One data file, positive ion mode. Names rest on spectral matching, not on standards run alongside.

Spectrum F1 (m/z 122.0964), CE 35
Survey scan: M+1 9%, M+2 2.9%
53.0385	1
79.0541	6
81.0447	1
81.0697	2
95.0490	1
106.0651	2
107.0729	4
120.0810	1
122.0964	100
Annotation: Composition C8H12N+; not identified further. tR 714 s.
Assigned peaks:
- 122.0964 = precursor
- 107.0729 = C7H9N+•
- 106.0651 = C7H8N+ loss of CH4
- 81.0697 = C6H9+ loss of C2H3N
- 79.0541 = C6H7+ loss of C2H5N
- 53.0385 = C4H5+ loss of C4H7N

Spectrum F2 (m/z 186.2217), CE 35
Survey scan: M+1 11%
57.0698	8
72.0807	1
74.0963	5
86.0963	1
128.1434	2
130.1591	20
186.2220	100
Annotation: Tributylamine, C12H27N, [M+H]+, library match (level 2). SMILES CCCCN(CCCC)CCCC. tR 717 s.
Assigned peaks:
- 186.2220 = precursor
- 130.1591 = C8H20N+ (piece *N(CCCC)CCCC)
- 128.1434 = C8H18N+ (piece *N(CCCC)CCCC)
- 86.0963 = C5H12N+
- 74.0963 = C4H12N+
- 72.0807 = C4H10N+
- 57.0698 = C4H9+ (piece *CCCC)

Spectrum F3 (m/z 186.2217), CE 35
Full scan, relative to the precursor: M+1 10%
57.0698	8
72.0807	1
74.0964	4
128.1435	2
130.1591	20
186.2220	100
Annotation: Level 2: Tributylamine | C12H27N | [M+H]+ | CCCCN(CCCC)CCCC. tR 712 s.
Assigned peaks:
- 186.2220 = precursor
- 130.1591 = C8H20N+ (piece *N(CCCC)CCCC)
- 128.1435 = C8H18N+ (piece *N(CCCC)CCCC)
- 74.0964 = C4H12N+
- 72.0807 = C4H10N+
- 57.0698 = C4H9+ (piece *CCCC)

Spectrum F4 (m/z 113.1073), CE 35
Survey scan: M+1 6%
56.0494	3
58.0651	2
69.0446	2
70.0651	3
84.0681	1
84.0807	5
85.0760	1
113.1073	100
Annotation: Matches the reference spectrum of 1,4-Diazabicyclo[2.2.2]octane. Formula C6H12N2, ion [M+H]+, structure C1CN2CCN1CC2. tR 718 s.
Assigned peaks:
- 113.1073 = precursor
- 84.0807 = C5H10N+ loss of CH3N
- 70.0651 = C4H8N+ loss of C2H5N
- 58.0651 = C3H8N+ loss of C3H5N
- 56.0494 = C3H6N+ loss of C3H7N

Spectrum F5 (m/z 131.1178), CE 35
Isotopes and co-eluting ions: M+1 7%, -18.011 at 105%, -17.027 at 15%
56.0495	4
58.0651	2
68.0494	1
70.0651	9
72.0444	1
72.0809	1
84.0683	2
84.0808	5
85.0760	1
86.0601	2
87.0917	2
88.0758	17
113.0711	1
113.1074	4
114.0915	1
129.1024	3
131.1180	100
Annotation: [M+H]+ of C6H14N2O. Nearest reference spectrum 1-Piperazineethanol, OCCN1CCNCC1; the fit is partial, so an isomer is as likely. tR 715 s.
Assigned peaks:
- 131.1180 = precursor
- 113.1074 = C6H13N2+ loss of H2O
- 88.0758 = C4H10NO+ loss of C2H5N
- 84.0808 = C5H10N+ loss of CH5NO
- 70.0651 = C4H8N+ loss of C2H7NO
- 58.0651 = C3H8N+ loss of C3H7NO
- 56.0495 = C3H6N+ loss of C3H9NO

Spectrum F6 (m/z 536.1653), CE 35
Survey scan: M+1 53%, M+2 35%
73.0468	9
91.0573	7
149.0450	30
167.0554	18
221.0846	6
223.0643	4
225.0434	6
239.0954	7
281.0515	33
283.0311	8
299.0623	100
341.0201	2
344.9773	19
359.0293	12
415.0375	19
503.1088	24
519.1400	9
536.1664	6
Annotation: No confident match or formula. tR 711 s.

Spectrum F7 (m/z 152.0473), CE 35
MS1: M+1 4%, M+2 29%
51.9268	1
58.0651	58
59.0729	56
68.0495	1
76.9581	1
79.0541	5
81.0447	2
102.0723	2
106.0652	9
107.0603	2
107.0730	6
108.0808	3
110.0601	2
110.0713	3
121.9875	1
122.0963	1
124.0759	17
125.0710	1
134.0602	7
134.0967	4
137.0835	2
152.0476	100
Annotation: Composition C6H11KNO+; not identified further. This ion alone may not settle the call. tR 714 s.
Assigned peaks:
- 152.0476 = precursor
- 79.0541 = C6H7+ loss of H4KNO
- 58.0651 = C3H8N+ loss of C3H3KO

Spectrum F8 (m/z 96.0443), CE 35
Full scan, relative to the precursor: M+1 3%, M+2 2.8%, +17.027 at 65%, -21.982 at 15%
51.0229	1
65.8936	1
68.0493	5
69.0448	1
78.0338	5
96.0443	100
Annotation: Likely formula C5H5NO ([M+H]+, ion C5H6NO+). tR 712 s.
Assigned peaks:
- 96.0443 = precursor
- 78.0338 = C5H4N+ loss of H2O
- 68.0493 = C4H6N+ loss of CO
- 51.0229 = C4H3+ loss of CH3NO
Candidates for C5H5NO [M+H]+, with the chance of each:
- 3-hydroxypyridine, Oc1cccnc1 0.31
- 2-Pyridone, O=c1cccc[nH]1 0.11
- 4-Pyridinol, O=c1cc[nH]cc1 0.10
- none of these 0.48

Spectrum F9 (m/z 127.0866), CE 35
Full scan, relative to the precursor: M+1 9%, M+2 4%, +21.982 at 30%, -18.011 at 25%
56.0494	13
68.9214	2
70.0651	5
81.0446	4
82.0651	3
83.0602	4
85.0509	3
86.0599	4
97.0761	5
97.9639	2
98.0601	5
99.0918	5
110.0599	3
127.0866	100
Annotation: Composition C6H11N2O+; not identified further. tR 717 s.
Assigned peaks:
- 127.0866 = precursor
- 110.0599 = C6H8NO+ loss of NH3
- 99.0918 = C5H11N2+ loss of CO
- 98.0601 = C5H8NO+ loss of CH3N
- 97.0761 = C5H9N2+ loss of CH2O
- 86.0599 = C4H8NO+ loss of C2H3N
- 83.0602 = C4H7N2+ loss of C2H4O
- 82.0651 = C5H8N+ loss of CH3NO
- 81.0446 = C4H5N2+ loss of C2H6O
- 70.0651 = C4H8N+ loss of C2H3NO
- 56.0494 = C3H6N+ loss of C3H5NO

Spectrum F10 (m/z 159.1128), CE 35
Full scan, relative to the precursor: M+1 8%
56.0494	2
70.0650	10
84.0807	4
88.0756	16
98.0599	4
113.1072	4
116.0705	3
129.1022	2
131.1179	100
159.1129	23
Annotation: Composition C7H15N2O2+; not identified further. tR 716 s.
Assigned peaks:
- 159.1129 = precursor
- 131.1179 = C6H15N2O+ loss of CO
- 113.1072 = C6H13N2+ loss of CH2O2
- 98.0599 = C5H8NO+ loss of C2H7NO
- 88.0756 = C4H10NO+ loss of C3H5NO
- 70.0650 = C4H8N+ loss of C3H7NO2

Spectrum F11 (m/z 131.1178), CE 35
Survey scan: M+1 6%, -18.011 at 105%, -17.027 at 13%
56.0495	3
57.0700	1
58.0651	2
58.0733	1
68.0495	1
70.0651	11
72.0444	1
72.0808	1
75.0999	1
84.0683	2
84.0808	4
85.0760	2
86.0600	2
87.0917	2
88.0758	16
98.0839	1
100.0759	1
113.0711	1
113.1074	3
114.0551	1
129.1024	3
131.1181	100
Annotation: Level 3: C6H14N2O | [M+H]+ | 1-Piperazineethanol or isomer | OCCN1CCNCC1. tR 711 s.
Assigned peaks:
- 131.1181 = precursor
- 113.1074 = C6H13N2+ loss of H2O
- 88.0758 = C4H10NO+ loss of C2H5N
- 84.0808 = C5H10N+ loss of CH5NO
- 70.0651 = C4H8N+ loss of C2H7NO
- 58.0651 = C3H8N+ loss of C3H7NO
- 56.0495 = C3H6N+ loss of C3H9NO

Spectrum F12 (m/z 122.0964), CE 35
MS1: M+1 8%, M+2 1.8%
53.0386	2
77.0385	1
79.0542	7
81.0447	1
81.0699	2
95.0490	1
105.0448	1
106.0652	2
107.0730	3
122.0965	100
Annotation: Likely formula C8H11N ([M+H]+, ion C8H12N+). tR 718 s.
Assigned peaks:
- 122.0965 = precursor
- 107.0730 = C7H9N+•
- 106.0652 = C7H8N+ loss of CH4
- 81.0699 = C6H9+ loss of C2H3N
- 79.0542 = C6H7+ loss of C2H5N
- 77.0385 = C6H5+ loss of C2H7N
- 53.0386 = C4H5+ loss of C4H7N
Candidates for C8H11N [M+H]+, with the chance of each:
- 2,4,6-Trimethylpyridine, Cc1cc(C)nc(C)c1 0.41
- 2,3,6-trimethylpyridine, Cc1ccc(C)c(C)n1 0.06
- none of these 0.53

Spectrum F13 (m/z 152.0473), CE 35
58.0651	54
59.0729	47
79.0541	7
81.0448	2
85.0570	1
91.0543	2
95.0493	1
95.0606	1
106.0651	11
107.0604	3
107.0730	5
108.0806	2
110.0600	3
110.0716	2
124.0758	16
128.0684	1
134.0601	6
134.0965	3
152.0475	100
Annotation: Composition C6H11KNO+; not identified further. This ion alone may not settle the call. tR 718 s.
Assigned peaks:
- 152.0475 = precursor
- 79.0541 = C6H7+ loss of H4KNO
- 58.0651 = C3H8N+ loss of C3H3KO

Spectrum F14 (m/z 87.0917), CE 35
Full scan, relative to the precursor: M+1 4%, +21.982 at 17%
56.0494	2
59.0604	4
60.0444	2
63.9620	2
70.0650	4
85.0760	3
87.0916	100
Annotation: Composition C4H11N2+; not identified further. tR 711 s.
Assigned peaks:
- 87.0916 = precursor
- 70.0650 = C4H8N+ loss of NH3
- 59.0604 = C2H7N2+ loss of C2H4
- 56.0494 = C3H6N+ loss of CH5N

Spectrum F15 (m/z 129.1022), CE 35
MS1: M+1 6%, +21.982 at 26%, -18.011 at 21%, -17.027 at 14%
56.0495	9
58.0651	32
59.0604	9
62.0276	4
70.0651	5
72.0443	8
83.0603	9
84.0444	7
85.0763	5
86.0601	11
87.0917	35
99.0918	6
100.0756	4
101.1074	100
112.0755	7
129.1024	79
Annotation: Likely formula C6H12N2O ([M+H]+, ion C6H13N2O+). tR 720 s.
Assigned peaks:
- 129.1024 = precursor
- 112.0755 = C6H10NO+ loss of NH3
- 101.1074 = C5H13N2+ loss of CO
- 100.0756 = C5H10NO+ loss of CH3N
- 99.0918 = C5H11N2+ loss of CH2O
- 87.0917 = C4H11N2+ loss of C2H2O
- 86.0601 = C4H8NO+ loss of C2H5N
- 85.0763 = C4H9N2+ loss of C2H4O
- 84.0444 = C4H6NO+ loss of C2H7N
- 83.0603 = C4H7N2+ loss of C2H6O
- 72.0443 = C3H6NO+ loss of C3H7N
- 70.0651 = C4H8N+ loss of C2H5NO
- 59.0604 = C2H7N2+ loss of C4H6O
- 58.0651 = C3H8N+ loss of C3H5NO
- 56.0495 = C3H6N+ loss of C3H7NO
Candidates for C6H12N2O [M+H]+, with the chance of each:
- 4-methylpiperazine-1-carbaldehyde, CN1CCN(C=O)CC1 0.35
- 1-Acetylpiperazine, CC(=O)N1CCNCC1 0.04
- none of these 0.61

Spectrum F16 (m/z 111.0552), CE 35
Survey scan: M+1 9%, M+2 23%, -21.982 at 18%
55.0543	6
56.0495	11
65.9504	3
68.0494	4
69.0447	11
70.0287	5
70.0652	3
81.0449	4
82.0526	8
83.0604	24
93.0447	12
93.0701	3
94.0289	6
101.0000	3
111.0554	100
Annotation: Likely formula C5H6N2O ([M+H]+, ion C5H7N2O+). tR 720 s.
Assigned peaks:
- 111.0554 = precursor
- 94.0289 = C5H4NO+ loss of NH3
- 93.0447 = C5H5N2+ loss of H2O
- 83.0604 = C4H7N2+ loss of CO
- 81.0449 = C4H5N2+ loss of CH2O
- 70.0287 = C3H4NO+ loss of C2H3N
- 69.0447 = C3H5N2+ loss of C2H2O
- 68.0494 = C4H6N+ loss of HNCO
- 56.0495 = C3H6N+ loss of C2HNO
- 55.0543 = C4H7+ loss of CN2O
Candidates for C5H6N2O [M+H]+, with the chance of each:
- 1-(1H-imidazol-5-yl)ethanone, CC(=O)c1cnc[nH]1 0.06
- 4-methylpyrimidin-2-ol, Cc1ccnc(=O)[nH]1 0.04
- 4-amino-1H-pyridin-2-one, Nc1cc[nH]c(=O)c1 0.03
- 1,2-diazabicyclo[3.2.0]hept-3-en-6-one, O=C1CN2NC=CC12 0.03
- none of these 0.84

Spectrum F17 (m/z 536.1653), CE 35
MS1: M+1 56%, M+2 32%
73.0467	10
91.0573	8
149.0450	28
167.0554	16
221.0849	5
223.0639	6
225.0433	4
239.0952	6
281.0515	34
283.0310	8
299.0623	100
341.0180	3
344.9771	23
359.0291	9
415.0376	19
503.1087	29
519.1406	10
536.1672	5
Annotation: Unassigned. tR 716 s.

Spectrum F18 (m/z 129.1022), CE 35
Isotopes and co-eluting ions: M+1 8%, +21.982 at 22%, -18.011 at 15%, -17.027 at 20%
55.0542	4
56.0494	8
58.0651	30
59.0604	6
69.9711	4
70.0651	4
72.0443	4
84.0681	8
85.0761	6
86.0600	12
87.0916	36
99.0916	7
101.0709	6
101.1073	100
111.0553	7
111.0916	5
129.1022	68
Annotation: Likely formula C6H12N2O ([M+H]+, ion C6H13N2O+). tR 713 s.
Assigned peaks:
- 129.1022 = precursor
- 111.0916 = C6H11N2+ loss of H2O
- 101.1073 = C5H13N2+ loss of CO
- 101.0709 = C4H9N2O+ loss of C2H4
- 99.0916 = C5H11N2+ loss of CH2O
- 87.0916 = C4H11N2+ loss of C2H2O
- 86.0600 = C4H8NO+ loss of C2H5N
- 85.0761 = C4H9N2+ loss of C2H4O
- 72.0443 = C3H6NO+ loss of C3H7N
- 59.0604 = C2H7N2+ loss of C4H6O
- 58.0651 = C3H8N+ loss of C3H5NO
- 56.0494 = C3H6N+ loss of C3H7NO
Candidates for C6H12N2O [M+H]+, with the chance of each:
- 4-methylpiperazine-1-carbaldehyde, CN1CCN(C=O)CC1 0.35
- 1-Acetylpiperazine, CC(=O)N1CCNCC1 0.04
- none of these 0.61

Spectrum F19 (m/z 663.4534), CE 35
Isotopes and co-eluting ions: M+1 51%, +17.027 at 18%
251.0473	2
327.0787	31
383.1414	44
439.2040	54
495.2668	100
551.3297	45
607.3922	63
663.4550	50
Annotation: Formula C42H63O4P, ion [M+H]+. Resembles Tris(2,4-di-tert-butylphenyl)phosphate (CC(C)(C)c1ccc(OP(=O)(Oc2ccc(C(C)(C)C)cc2C(C)(C)C)Oc2ccc(C(C)(C)C)cc2C(C)(C)C)c(C(C)(C)C)c1) but not peak for peak; possibly an isomer. tR 716 s.
Assigned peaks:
- 663.4550 = precursor
- 607.3922 = C38H56O4P+ loss of C4H8
- 551.3297 = C34H48O4P+
- 495.2668 = C30H40O4P+
- 439.2040 = C26H32O4P+
- 383.1414 = C22H24O4P+

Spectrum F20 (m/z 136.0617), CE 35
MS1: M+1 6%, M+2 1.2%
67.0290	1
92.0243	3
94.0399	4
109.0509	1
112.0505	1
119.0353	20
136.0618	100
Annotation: Neutral formula C5H5N5 ([M+H]+); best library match Adenine, SMILES Nc1ncnc2[nH]cnc12. A positional isomer or stereoisomer could give the same spectrum. tR 715 s.
Assigned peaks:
- 136.0618 = precursor
- 119.0353 = C5H3N4+ loss of NH3
- 109.0509 = C4H5N4+ loss of HCN
- 94.0399 = C4H4N3+ loss of CH2N2
- 92.0243 = C4H2N3+ loss of CH4N2
- 67.0290 = C3H3N2+ loss of C2H3N3

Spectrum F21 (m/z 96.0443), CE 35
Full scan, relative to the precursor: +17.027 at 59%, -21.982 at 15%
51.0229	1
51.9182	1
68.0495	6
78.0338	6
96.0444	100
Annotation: Likely formula C5H5NO ([M+H]+, ion C5H6NO+). tR 719 s.
Assigned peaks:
- 96.0444 = precursor
- 78.0338 = C5H4N+ loss of H2O
- 68.0495 = C4H6N+ loss of CO
- 51.0229 = C4H3+ loss of CH3NO
Candidates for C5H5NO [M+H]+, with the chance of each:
- 3-hydroxypyridine, Oc1cccnc1 0.31
- 2-Pyridone, O=c1cccc[nH]1 0.11
- 4-Pyridinol, O=c1cc[nH]cc1 0.10
- none of these 0.48

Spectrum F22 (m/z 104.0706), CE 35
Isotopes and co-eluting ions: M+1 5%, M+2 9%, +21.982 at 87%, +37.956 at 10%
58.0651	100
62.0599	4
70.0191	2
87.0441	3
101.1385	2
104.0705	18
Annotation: Likely formula C4H9NO2 ([M+H]+, ion C4H10NO2+). tR 717 s.
Assigned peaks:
- 104.0705 = precursor
- 58.0651 = C3H8N+ loss of CH2O2
Candidates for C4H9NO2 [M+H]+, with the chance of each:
- Dimethylglycine, CN(C)CC(=O)O 0.27
- N-Ethylglycine, CCNCC(=O)O 0.07
- 3-amino-1-hydroxybutan-2-one, CC(N)C(=O)CO 0.04
- none of these 0.62

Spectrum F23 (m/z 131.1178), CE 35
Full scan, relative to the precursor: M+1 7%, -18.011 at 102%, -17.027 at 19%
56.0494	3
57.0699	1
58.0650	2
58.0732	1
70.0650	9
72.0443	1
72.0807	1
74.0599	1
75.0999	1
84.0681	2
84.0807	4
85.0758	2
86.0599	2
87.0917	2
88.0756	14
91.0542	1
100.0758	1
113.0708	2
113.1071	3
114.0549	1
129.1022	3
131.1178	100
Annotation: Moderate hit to 1-Piperazineethanol, C1CNCCN1CCO; C6H14N2O as [M+H]+. The formula is firmer than the structure. tR 720 s.
Assigned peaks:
- 131.1178 = precursor
- 113.1071 = C6H13N2+ loss of H2O
- 88.0756 = C4H10NO+ loss of C2H5N
- 84.0807 = C5H10N+ loss of CH5NO
- 70.0650 = C4H8N+ loss of C2H7NO
- 58.0650 = C3H8N+ loss of C3H7NO
- 56.0494 = C3H6N+ loss of C3H9NO

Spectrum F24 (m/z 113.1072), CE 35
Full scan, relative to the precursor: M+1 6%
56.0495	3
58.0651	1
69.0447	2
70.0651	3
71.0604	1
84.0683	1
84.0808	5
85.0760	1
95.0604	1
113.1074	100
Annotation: Putatively 1,4-Diazabicyclo[2.2.2]octane (C6H12N2, [M+H]+): C1CN2CCN1CC2 Regioisomers cannot be ruled out by MS2. tR 713 s.
Assigned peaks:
- 113.1074 = precursor
- 84.0808 = C5H10N+ loss of CH3N
- 70.0651 = C4H8N+ loss of C2H5N
- 58.0651 = C3H8N+ loss of C3H5N
- 56.0495 = C3H6N+ loss of C3H7N

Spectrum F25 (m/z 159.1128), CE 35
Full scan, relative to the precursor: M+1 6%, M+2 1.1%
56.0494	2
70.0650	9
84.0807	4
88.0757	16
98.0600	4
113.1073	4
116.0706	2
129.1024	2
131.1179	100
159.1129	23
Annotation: Composition C7H15N2O2+; not identified further. Likely class: Diazinanes. tR 711 s.
Assigned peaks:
- 159.1129 = precursor
- 131.1179 = C6H15N2O+ loss of CO
- 113.1073 = C6H13N2+ loss of CH2O2
- 98.0600 = C5H8NO+ loss of C2H7NO
- 88.0757 = C4H10NO+ loss of C3H5NO
- 70.0650 = C4H8N+ loss of C3H7NO2

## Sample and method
Sample origin: Homo sapiens
Mass spectrometer: Thermo Orbitrap Fusion Lumos Tribrid
This injection: method: HILIC positive mode; clinical group: leukemia; material: pre-infusion CD19 CAR-T cells; outcome: Short term responders; sample source: CAR-T cells
Data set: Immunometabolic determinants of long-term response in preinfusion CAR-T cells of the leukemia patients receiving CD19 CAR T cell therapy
